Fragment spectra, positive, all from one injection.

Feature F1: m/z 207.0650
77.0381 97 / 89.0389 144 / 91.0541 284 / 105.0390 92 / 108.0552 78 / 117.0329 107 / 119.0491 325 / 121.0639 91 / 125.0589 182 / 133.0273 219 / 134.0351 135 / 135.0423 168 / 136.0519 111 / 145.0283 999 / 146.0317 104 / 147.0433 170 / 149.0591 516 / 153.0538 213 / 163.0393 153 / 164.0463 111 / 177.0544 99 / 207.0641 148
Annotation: Ion formula C11H11O4+; adduct and structure open. (p = 0.99). RT = 202 s.
Assigned peaks: 207.0641 precursor | 177.0544 C10H9O3+ (loss of CH2O) | 164.0463 C9H8O3+• | 163.0393 C9H7O3+ (loss of C2H4O) | 153.0538 C8H9O3+ (loss of C3H2O) | 149.0591 C9H9O2+ (loss of C2H2O2) | 147.0433 C9H7O2+ (loss of C2H4O2) | 145.0283 C9H5O2+ (loss of C2H6O2) | 136.0519 C8H8O2+• | 134.0351 C8H6O2+• | 133.0273 C8H5O2+ (loss of C3H6O2) | 125.0589 C7H9O2+ (loss of C4H2O2) | 121.0639 C8H9O+ (loss of C3H2O3) | 119.0491 C8H7O+ (loss of C3H4O3) | 117.0329 C8H5O+ (loss of C3H6O3) | 91.0541 C7H7+ | 89.0389 C7H5+ | 77.0381 C6H5+

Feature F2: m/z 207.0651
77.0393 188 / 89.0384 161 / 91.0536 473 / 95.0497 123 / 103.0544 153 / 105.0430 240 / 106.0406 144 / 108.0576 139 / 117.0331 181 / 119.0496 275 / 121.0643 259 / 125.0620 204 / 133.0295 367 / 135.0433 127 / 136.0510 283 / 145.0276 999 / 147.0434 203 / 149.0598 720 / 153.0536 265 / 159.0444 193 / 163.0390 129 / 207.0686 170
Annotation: Ion formula C11H11O4+; adduct and structure open. May be an in-source fragment. (p = 0.98). RT = 203 s.
Assigned peaks: 163.0390 C9H7O3+ (loss of C2H4O) | 159.0444 C10H7O2+ (loss of CH4O2) | 153.0536 C8H9O3+ (loss of C3H2O) | 149.0598 C9H9O2+ (loss of C2H2O2) | 147.0434 C9H7O2+ (loss of C2H4O2) | 145.0276 C9H5O2+ (loss of C2H6O2) | 136.0510 C8H8O2+• | 135.0433 C8H7O2+ (loss of C3H4O2) | 121.0643 C8H9O+ (loss of C3H2O3) | 119.0496 C8H7O+ (loss of C3H4O3) | 117.0331 C8H5O+ (loss of C3H6O3) | 106.0406 C7H6O+• | 103.0544 C8H7+ | 95.0497 C6H7O+ | 91.0536 C7H7+ | 89.0384 C7H5+

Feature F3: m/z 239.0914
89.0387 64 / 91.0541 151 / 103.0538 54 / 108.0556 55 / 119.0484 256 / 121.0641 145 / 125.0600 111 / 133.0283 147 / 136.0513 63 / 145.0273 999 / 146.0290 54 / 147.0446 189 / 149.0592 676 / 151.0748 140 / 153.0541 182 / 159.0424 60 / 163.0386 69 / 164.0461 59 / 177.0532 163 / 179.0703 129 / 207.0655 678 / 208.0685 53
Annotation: Likely formula C12H14O5 ([M+H]+, ion C12H15O5+). (p = 0.99). RT = 204 s.
Assigned peaks: 179.0703 C10H11O3+ (loss of C2H4O2) | 177.0532 C10H9O3+ (loss of C2H6O2) | 163.0386 C9H7O3+ (loss of C3H8O2) | 153.0541 C8H9O3+ (loss of C4H6O2) | 151.0748 C9H11O2+ (loss of C3H4O3) | 149.0592 C9H9O2+ (loss of C3H6O3) | 147.0446 C9H7O2+ (loss of C3H8O3) | 145.0273 C9H5O2+ (loss of C3H10O3) | 133.0283 C8H5O2+ | 125.0600 C7H9O2+ | 121.0641 C8H9O+ | 119.0484 C8H7O+ | 103.0538 C8H7+ | 91.0541 C7H7+ | 89.0387 C7H5+

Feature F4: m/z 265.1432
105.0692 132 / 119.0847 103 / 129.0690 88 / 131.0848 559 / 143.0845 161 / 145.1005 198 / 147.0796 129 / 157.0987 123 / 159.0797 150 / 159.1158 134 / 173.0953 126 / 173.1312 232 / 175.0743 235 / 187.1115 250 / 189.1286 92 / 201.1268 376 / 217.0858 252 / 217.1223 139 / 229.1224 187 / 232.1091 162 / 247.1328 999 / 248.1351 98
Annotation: Likely formula C15H20O4 ([M+H]+, ion C15H21O4+). (p = 0.93). RT = 206 s.
Assigned peaks: 247.1328 C15H19O3+ (loss of H2O) | 232.1091 C14H16O3+• | 229.1224 C15H17O2+ (loss of 2 H2O) | 217.1223 C14H17O2+ (loss of CH4O2) | 217.0858 C13H13O3+ (loss of C2H8O) | 201.1268 C14H17O+ (loss of CH2O2 + H2O) | 187.1115 C13H15O+ (loss of C2H6O3) | 175.0743 C11H11O2+ (loss of C4H10O2) | 173.1312 C13H17+ (loss of C2H4O4) | 173.0953 C12H13O+ (loss of C3H8O3) | 159.1158 C12H15+ | 159.0797 C11H11O+ | 147.0796 C10H11O+ | 145.1005 C11H13+ | 143.0845 C11H11+ | 131.0848 C10H11+ | 129.0690 C10H9+ | 119.0847 C9H11+ | 105.0692 C8H9+

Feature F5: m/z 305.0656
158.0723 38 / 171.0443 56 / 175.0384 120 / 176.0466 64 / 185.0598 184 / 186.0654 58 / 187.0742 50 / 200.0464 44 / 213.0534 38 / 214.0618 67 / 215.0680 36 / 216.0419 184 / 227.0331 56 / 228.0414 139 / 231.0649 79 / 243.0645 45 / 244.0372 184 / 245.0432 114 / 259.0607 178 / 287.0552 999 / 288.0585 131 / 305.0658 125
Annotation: Likely formula C15H12O7 ([M+H]+, ion C15H13O7+). (p = 0.98). RT = 217 s.
Assigned peaks: 305.0658 precursor | 287.0552 C15H11O6+ (loss of H2O) | 245.0432 C13H9O5+ (loss of C2H4O2) | 243.0645 C14H11O4+ (loss of CH2O3) | 231.0649 C13H11O4+ (loss of C2H2O3) | 228.0414 C13H8O4+• | 227.0331 C13H7O4+ (loss of C2H6O3) | 216.0419 C12H8O4+• | 187.0742 C12H11O2+ | 185.0598 C12H9O2+ | 175.0384 C10H7O3+ | 171.0443 C11H7O2+

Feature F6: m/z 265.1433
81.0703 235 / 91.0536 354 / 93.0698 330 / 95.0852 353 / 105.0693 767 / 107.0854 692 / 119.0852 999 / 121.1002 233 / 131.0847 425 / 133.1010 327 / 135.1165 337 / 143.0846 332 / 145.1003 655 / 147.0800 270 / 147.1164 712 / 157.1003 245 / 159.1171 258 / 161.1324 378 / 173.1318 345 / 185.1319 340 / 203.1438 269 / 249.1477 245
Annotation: Ion formula C15H21O4+; adduct and structure open. (p = 1.00). RT = 223 s.
Assigned peaks: 185.1319 C14H17+ (loss of CH4O4) | 173.1318 C13H17+ (loss of C2H4O4) | 161.1324 C12H17+ | 159.1171 C12H15+ | 157.1003 C12H13+ | 147.1164 C11H15+ | 147.0800 C10H11O+ | 145.1003 C11H13+ | 143.0846 C11H11+ | 135.1165 C10H15+ | 133.1010 C10H13+ | 131.0847 C10H11+ | 121.1002 C9H13+ | 119.0852 C9H11+ | 107.0854 C8H11+ | 105.0693 C8H9+ | 95.0852 C7H11+ | 93.0698 C7H9+ | 91.0536 C7H7+ | 81.0703 C6H9+

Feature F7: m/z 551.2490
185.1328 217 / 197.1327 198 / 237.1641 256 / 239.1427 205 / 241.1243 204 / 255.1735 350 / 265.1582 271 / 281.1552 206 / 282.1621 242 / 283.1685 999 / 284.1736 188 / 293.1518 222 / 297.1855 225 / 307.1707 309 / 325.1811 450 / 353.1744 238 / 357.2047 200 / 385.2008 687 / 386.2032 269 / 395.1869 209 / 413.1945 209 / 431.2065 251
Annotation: Likely formula C28H38O11 ([M+H]+, ion C28H39O11+). (p = 0.98). RT = 263 s.
Assigned peaks: 431.2065 C24H31O7+ | 413.1945 C24H29O6+ | 385.2008 C23H29O5+ | 357.2047 C22H29O4+ | 353.1744 C22H25O4+ | 293.1518 C20H21O2+ | 283.1685 C19H23O2+ | 265.1582 C19H21O+ | 255.1735 C18H23O+ | 239.1427 C17H19O+ | 197.1327 C15H17+ | 185.1328 C14H17+

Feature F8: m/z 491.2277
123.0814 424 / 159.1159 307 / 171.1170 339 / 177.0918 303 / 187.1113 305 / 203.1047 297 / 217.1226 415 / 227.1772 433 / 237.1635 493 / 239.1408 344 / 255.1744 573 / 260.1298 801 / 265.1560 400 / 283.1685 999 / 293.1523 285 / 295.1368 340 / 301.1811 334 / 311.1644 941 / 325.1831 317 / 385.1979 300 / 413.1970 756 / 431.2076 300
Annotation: Ion formula C26H35O9+; adduct and structure open. (p = 0.96). RT = 263 s.
Assigned peaks: 311.1644 C20H23O3+ | 295.1368 C12H23O8+ | 293.1523 C20H21O2+ | 283.1685 C19H23O2+ | 255.1744 C18H23O+ | 237.1635 C18H21+ | 187.1113 C13H15O+ | 171.1170 C13H15+ | 159.1159 C12H15+

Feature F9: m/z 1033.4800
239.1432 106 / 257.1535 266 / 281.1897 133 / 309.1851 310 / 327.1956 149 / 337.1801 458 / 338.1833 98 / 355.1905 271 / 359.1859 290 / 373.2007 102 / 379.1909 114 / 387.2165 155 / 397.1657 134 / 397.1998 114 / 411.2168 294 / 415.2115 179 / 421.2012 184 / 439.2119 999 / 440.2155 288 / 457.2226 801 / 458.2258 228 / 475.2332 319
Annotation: Unknown. RT = 282 s

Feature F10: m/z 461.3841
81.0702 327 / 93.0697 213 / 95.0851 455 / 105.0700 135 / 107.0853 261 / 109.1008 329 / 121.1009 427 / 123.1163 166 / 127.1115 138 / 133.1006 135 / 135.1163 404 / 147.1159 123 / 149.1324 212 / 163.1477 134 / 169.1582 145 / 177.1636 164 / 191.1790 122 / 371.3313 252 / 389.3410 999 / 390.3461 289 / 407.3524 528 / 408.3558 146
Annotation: Likely formula C26H52O6 ([M+H]+, ion C26H53O6+). (p = 0.90). RT = 288 s.
Structure candidates for C26H52O6 [M+H]+, most likely first: 11% 2,16,17,21-tetrahydroxyhexacosanoic acid, CCCCCC(O)CCCC(O)C(O)CCCCCCCCCCCCCC(O)C(=O)O | 3% [1,2,2,3,3-pentakis(hydroxymethyl)cycloicosyl]methanol, OCC1(CO)CCCCCCCCCCCCCCCCCC(CO)(CO)C1(CO)CO | 86% not listed
Assigned peaks: 389.3410 C26H45O2+ (loss of H8O4) | 191.1790 C14H23+ | 177.1636 C13H21+ | 169.1582 C11H21O+ | 163.1477 C12H19+ | 149.1324 C11H17+ | 147.1159 C11H15+ | 135.1163 C10H15+ | 133.1006 C10H13+ | 127.1115 C8H15O+ | 123.1163 C9H15+ | 121.1009 C9H13+ | 109.1008 C8H13+ | 107.0853 C8H11+ | 105.0700 C8H9+ | 95.0851 C7H11+ | 93.0697 C7H9+ | 81.0702 C6H9+

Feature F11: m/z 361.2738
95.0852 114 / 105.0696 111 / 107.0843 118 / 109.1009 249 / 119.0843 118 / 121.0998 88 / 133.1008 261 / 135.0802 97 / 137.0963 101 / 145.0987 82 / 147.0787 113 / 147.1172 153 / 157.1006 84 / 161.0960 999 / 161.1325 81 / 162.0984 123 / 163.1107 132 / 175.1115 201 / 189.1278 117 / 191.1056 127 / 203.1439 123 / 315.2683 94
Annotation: Ion formula C23H37O3+; adduct and structure open. Likely class: Prenol lipids. (p = 1.00). RT = 301 s.
Assigned peaks: 315.2683 C22H35O+ (loss of CH2O2) | 191.1056 C12H15O2+ | 175.1115 C12H15O+ | 163.1107 C11H15O+ | 161.1325 C12H17+ | 161.0960 C11H13O+ | 157.1006 C12H13+ | 147.1172 C11H15+ | 137.0963 C9H13O+ | 135.0802 C9H11O+ | 133.1008 C10H13+ | 119.0843 C9H11+ | 109.1009 C8H13+ | 107.0843 C8H11+ | 105.0696 C8H9+ | 95.0852 C7H11+

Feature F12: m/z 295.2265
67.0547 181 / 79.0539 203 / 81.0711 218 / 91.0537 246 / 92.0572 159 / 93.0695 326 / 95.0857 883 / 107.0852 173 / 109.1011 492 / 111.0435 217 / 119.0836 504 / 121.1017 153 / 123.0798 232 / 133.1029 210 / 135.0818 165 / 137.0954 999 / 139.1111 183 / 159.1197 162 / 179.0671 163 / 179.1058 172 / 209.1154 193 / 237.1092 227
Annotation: Ion formula C18H31O3+; adduct and structure open. (p = 1.00). RT = 310 s.
Assigned peaks: 179.1058 C11H15O2+ | 139.1111 C9H15O+ | 137.0954 C9H13O+ | 121.1017 C9H13+ | 111.0435 C6H7O2+ | 109.1011 C8H13+ | 107.0852 C8H11+ | 95.0857 C7H11+ | 93.0695 C7H9+ | 91.0537 C7H7+ | 79.0539 C6H7+ | 67.0547 C5H7+

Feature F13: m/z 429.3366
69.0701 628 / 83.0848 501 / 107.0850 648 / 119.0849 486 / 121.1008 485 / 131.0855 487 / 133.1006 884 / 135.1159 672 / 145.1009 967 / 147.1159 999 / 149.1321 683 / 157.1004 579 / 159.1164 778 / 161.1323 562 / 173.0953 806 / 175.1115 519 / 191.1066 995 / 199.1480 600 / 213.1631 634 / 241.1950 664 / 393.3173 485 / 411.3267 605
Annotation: Likely formula C28H44O3 ([M+H]+, ion C28H45O3+). Likely class: Steroids and steroid derivatives. (p = 0.74). RT = 366 s.
Assigned peaks: 241.1950 C18H25+ | 213.1631 C16H21+ | 199.1480 C15H19+ | 191.1066 C12H15O2+ | 175.1115 C12H15O+ | 173.0953 C12H13O+ | 161.1323 C12H17+ | 159.1164 C12H15+ | 157.1004 C12H13+ | 149.1321 C11H17+ | 147.1159 C11H15+ | 145.1009 C11H13+ | 135.1159 C10H15+ | 133.1006 C10H13+ | 131.0855 C10H11+ | 121.1008 C9H13+ | 119.0849 C9H11+ | 107.0850 C8H11+ | 83.0848 C6H11+ | 69.0701 C5H9+

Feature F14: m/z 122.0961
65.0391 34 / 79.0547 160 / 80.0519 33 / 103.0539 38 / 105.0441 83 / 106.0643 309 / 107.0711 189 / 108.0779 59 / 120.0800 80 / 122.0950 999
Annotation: Likely formula C8H11N ([M+H]+, ion C8H12N+). Likely class: Pyridines and derivatives. (p = 0.97). RT = 382 s.
Structure candidates for C8H11N [M+H]+, most likely first: 38% 2,4,6-Trimethylpyridine, Cc1cc(C)nc(C)c1 | 4% 2,3,6-trimethylpyridine, Cc1ccc(C)c(C)n1 | 58% not listed
Assigned peaks: 122.0950 precursor | 106.0643 C7H8N+ (loss of CH4) | 79.0547 C6H7+ (loss of C2H5N) | 65.0391 C5H5+ (loss of C3H7N)

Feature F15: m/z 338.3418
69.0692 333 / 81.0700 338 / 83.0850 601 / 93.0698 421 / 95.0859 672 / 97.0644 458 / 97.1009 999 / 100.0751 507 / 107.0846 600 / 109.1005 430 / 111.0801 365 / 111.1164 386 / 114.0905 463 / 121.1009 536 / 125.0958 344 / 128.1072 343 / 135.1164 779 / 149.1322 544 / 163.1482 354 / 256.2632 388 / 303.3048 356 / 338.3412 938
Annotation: Ion formula C22H44NO+; adduct and structure open. Likely class: Fatty Acyls. (p = 1.00). RT = 411 s.
Assigned peaks: 338.3412 precursor | 303.3048 C22H39+ (loss of H2O + NH3) | 256.2632 C16H34NO+ (loss of C6H10) | 163.1482 C12H19+ | 149.1322 C11H17+ | 135.1164 C10H15+ | 128.1072 C7H14NO+ | 125.0958 C8H13O+ | 121.1009 C9H13+ | 114.0905 C6H12NO+ | 111.1164 C8H15+ | 111.0801 C7H11O+ | 109.1005 C8H13+ | 107.0846 C8H11+ | 100.0751 C5H10NO+ | 97.1009 C7H13+ | 97.0644 C6H9O+ | 95.0859 C7H11+ | 93.0698 C7H9+ | 83.0850 C6H11+ | 81.0700 C6H9+ | 69.0692 C5H9+

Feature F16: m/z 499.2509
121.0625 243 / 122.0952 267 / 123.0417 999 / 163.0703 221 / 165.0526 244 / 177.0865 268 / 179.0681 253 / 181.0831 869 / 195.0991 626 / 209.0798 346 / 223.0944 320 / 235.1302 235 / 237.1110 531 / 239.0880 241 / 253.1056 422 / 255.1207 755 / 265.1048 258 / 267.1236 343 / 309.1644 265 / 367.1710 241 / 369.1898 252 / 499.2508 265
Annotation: No annotation. RT = 427 s

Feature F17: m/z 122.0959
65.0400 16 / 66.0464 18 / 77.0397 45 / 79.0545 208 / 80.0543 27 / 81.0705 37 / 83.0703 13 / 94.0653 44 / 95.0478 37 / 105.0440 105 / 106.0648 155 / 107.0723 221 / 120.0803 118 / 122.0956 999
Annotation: Ion formula C8H12N+; adduct and structure open. (p = 0.92). RT = 430 s.
Assigned peaks: 122.0956 precursor | 107.0723 C7H9N+• | 106.0648 C7H8N+ (loss of CH4) | 94.0653 C6H8N+ (loss of C2H4) | 81.0705 C6H9+ (loss of C2H3N) | 79.0545 C6H7+ (loss of C2H5N)

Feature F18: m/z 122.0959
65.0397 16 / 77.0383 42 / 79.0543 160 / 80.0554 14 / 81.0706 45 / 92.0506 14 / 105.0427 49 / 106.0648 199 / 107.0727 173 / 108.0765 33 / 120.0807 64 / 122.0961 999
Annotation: Ion formula C8H12N+; adduct and structure open. (p = 0.92). RT = 464 s.
Assigned peaks: 122.0961 precursor | 107.0727 C7H9N+• | 106.0648 C7H8N+ (loss of CH4) | 81.0706 C6H9+ (loss of C2H3N) | 79.0543 C6H7+ (loss of C2H5N) | 77.0383 C6H5+ (loss of C2H7N)

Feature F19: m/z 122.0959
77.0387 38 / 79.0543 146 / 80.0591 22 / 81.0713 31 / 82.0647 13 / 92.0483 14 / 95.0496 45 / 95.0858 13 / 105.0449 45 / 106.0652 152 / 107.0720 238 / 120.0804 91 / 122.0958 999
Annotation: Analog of 3,5-Dimethylpyridine (Cc1cncc(C)c1); mass difference +14.0157, +CH2. Likely C8H11N, observed as [M+H]+. Reads as one more CH2 (methylated form or homolog). The formula is firmer than the structure. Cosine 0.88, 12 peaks. RT = 466 s.
Assigned peaks: 122.0958 precursor | 107.0720 C7H9N+• | 106.0652 C7H8N+ (loss of CH4) | 95.0858 C7H11+ (loss of HCN) | 92.0483 C6H6N+ (loss of C2H6) | 82.0647 C5H8N+ (loss of C3H4) | 79.0543 C6H7+ (loss of C2H5N) | 77.0387 C6H5+ (loss of C2H7N)

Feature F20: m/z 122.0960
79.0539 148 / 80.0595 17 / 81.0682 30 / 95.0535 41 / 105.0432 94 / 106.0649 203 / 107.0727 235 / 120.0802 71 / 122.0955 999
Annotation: Ion formula C8H12N+; adduct and structure open. (p = 0.92). RT = 468 s.
Assigned peaks: 122.0955 precursor | 107.0727 C7H9N+• | 106.0649 C7H8N+ (loss of CH4) | 79.0539 C6H7+ (loss of C2H5N)

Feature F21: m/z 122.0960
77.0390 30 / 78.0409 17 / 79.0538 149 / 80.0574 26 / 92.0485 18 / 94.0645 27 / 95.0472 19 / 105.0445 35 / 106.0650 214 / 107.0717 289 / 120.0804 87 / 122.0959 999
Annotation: Likely formula C8H11N ([M+H]+, ion C8H12N+). Likely class: Pyridines and derivatives. (p = 1.00). RT = 498 s.
Structure candidates for C8H11N [M+H]+, most likely first: 38% 2,4,6-Trimethylpyridine, Cc1cc(C)nc(C)c1 | 4% 2,3,6-trimethylpyridine, Cc1ccc(C)c(C)n1 | 58% not listed
Assigned peaks: 122.0959 precursor | 107.0717 C7H9N+• | 106.0650 C7H8N+ (loss of CH4) | 94.0645 C6H8N+ (loss of C2H4) | 92.0485 C6H6N+ (loss of C2H6) | 79.0538 C6H7+ (loss of C2H5N) | 77.0390 C6H5+ (loss of C2H7N)

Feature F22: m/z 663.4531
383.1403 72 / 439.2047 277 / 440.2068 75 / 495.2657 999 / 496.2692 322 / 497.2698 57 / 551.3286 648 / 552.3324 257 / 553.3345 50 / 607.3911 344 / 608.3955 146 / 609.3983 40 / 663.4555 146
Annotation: [M+H]+, C42H63O4P, CC(C)(C)c1ccc(OP(=O)(Oc2ccc(C(C)(C)C)cc2C(C)(C)C)Oc2ccc(C(C)(C)C)cc2C(C)(C)C)c(C(C)(C)C)c1, Tris(2,4-di-tert-butylphenyl)phosphate [level 2] No standard was run, so an isomer is possible. Belongs to Organic acids and derivatives / Organic phosphoric acids and derivatives. RT = 517 s.
Assigned peaks: 663.4555 precursor | 607.3911 C38H56O4P+ (loss of C4H8) | 551.3286 C34H48O4P+ | 495.2657 C30H40O4P+ | 383.1403 C22H24O4P+

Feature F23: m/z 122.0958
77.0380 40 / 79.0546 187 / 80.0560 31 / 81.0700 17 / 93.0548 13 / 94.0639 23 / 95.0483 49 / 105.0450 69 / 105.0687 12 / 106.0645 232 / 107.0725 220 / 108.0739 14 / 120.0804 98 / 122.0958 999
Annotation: Ion formula C8H12N+; adduct and structure open. (p = 0.92). RT = 542 s.
Assigned peaks: 122.0958 precursor | 107.0725 C7H9N+• | 106.0645 C7H8N+ (loss of CH4) | 105.0687 C8H9+ (loss of NH3) | 94.0639 C6H8N+ (loss of C2H4) | 81.0700 C6H9+ (loss of C2H3N) | 79.0546 C6H7+ (loss of C2H5N) | 77.0380 C6H5+ (loss of C2H7N)

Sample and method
Source: Curreya grandicipis
Instrument: impact HD
Preparation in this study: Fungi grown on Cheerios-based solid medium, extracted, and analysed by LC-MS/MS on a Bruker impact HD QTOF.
Material: fungal culture extract
Medium: Cheerios-based medium
Project: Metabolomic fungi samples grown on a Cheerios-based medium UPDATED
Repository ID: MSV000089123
